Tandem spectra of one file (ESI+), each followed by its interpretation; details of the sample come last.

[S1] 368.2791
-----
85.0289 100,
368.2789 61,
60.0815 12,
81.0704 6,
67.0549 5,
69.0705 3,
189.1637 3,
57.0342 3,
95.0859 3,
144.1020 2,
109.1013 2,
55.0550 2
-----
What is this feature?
Lipid: CAR 14:2 (C21H37NO4, [M+H]+). Retention time: 5.5 min.
Fragment ions: m/z 60.0815 C3H10N+ | m/z 67.0549 C5H7+ | m/z 81.0704 C6H9+ | m/z 85.0289 C4H5O2+ | m/z 368.2789 C21H38NO4+ (precursor)

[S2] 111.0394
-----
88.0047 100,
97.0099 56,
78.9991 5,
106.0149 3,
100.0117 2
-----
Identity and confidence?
Unknown. Retention time: 5.6 min.

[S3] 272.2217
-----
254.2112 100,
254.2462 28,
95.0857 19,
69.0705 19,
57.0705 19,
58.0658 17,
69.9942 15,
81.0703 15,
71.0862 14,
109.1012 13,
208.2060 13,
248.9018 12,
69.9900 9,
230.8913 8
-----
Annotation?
Likely formula C15H29NO3 ([M+H]+, ion C15H30NO3+). Retention time: 5.6 min.
Fragment ions: m/z 57.0705 C4H9+ | m/z 58.0658 C3H8N+ | m/z 69.0705 C5H9+ | m/z 71.0862 C5H11+ | m/z 81.0703 C6H9+ | m/z 95.0857 C7H11+ | m/z 109.1012 C8H13+ | m/z 208.2060 C14H26N+ | m/z 254.2112 C15H28NO2+
Structure candidates for C15H29NO3 [M+H]+, most likely first: 15-amino-15-oxopentadecanoic acid, NC(=O)CCCCCCCCCCCCCC(=O)O (in silico) 11% | N-Dodecanoyl-N-methylglycine, CCCCCCCCCCCC(=O)N(C)CC(=O)O 6% | not listed 83%

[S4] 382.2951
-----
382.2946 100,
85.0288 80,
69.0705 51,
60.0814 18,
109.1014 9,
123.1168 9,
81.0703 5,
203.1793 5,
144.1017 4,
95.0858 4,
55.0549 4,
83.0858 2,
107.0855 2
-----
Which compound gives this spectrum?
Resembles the [M+H]+ spectrum of CAR 18:2 (m/z 424.3421); the precursor differs by -C3H6. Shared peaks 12, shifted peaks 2. Likely C22H39NO4, observed as [M+H]+. Probably C3H6 fewer (shorter chain); the site is not known. The scaffold is a hypothesis. Retention time: 5.6 min.
Fragment ions: m/z 55.0549 C4H7+ | m/z 60.0814 C3H10N+ | m/z 69.0705 C5H9+ | m/z 81.0703 C6H9+ | m/z 83.0858 C6H11+ | m/z 85.0288 C4H5O2+ | m/z 95.0858 C7H11+ | m/z 109.1014 C8H13+ | m/z 123.1168 C9H15+ | m/z 144.1017 C7H14NO2+ | m/z 203.1793 C15H23+ | m/z 382.2946 C22H40NO4+ (precursor)

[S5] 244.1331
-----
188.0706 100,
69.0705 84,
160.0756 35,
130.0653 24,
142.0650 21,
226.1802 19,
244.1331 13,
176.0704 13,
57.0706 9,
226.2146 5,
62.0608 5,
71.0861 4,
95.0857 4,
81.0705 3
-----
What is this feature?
Ion formula C15H18NO2+; adduct and structure open. Likely class: Indoles and derivatives. Retention time: 5.6 min.
Fragment ions: m/z 57.0706 C4H9+ | m/z 62.0608 C2H8NO+ | m/z 69.0705 C5H9+ | m/z 71.0861 C5H11+ | m/z 130.0653 C9H8N+ | m/z 142.0650 C10H8N+ | m/z 160.0756 C10H10NO+ | m/z 176.0704 C10H10NO2+ | m/z 188.0706 C11H10NO2+ | m/z 244.1331 C15H18NO2+ (precursor)

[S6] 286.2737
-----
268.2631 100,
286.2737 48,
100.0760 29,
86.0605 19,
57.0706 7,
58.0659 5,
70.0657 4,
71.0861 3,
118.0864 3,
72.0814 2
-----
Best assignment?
Likely formula C17H35NO2 ([M+H]+, ion C17H36NO2+). Retention time: 5.6 min.
Fragment ions: m/z 57.0706 C4H9+ | m/z 58.0659 C3H8N+ | m/z 70.0657 C4H8N+ | m/z 86.0605 C4H8NO+ | m/z 100.0760 C5H10NO+ | m/z 268.2631 C17H34NO+ | m/z 286.2737 C17H36NO2+ (precursor)

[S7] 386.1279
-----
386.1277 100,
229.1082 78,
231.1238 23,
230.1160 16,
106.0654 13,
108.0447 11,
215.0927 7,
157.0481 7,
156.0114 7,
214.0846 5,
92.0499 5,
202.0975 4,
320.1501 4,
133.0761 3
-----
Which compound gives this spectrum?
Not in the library, but it fragments like Sulfapyrazole (Cc1cc(NS(=O)(=O)c2ccc(N)cc2)n(-c2ccccc2)n1) offset by +57.0215 = +C2H3NO. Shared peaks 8, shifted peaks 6. That gives C18H19N5O3S ([M+H]+). The formula is firmer than the structure. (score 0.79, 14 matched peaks). Retention time: 5.7 min.
Fragment ions: m/z 92.0499 C6H6N+ | m/z 106.0654 C7H8N+ | m/z 108.0447 C6H6NO+ | m/z 133.0761 C8H9N2+ | m/z 156.0114 C6H6NO2S+ | m/z 202.0975 C11H12N3O+ | m/z 215.0927 C11H11N4O+ | m/z 229.1082 C12H13N4O+ | m/z 230.1160 C12H14N4O+• | m/z 231.1238 C12H15N4O+ | m/z 386.1277 C18H20N5O3S+ (precursor)

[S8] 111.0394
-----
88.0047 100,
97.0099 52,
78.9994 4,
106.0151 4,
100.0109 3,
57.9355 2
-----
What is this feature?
Unassigned. Retention time: 5.8 min.

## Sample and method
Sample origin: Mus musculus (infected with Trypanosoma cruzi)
Acquired on: Q Exactive
Run details: latitude and longitude as deposited: 35.19 N, 97.44 W; health: acute Chagas disease; extract: methanol (100%); treatment: benznidazole; method: polar C18, positive mode, Q Exactive; material: blood plasma
Project: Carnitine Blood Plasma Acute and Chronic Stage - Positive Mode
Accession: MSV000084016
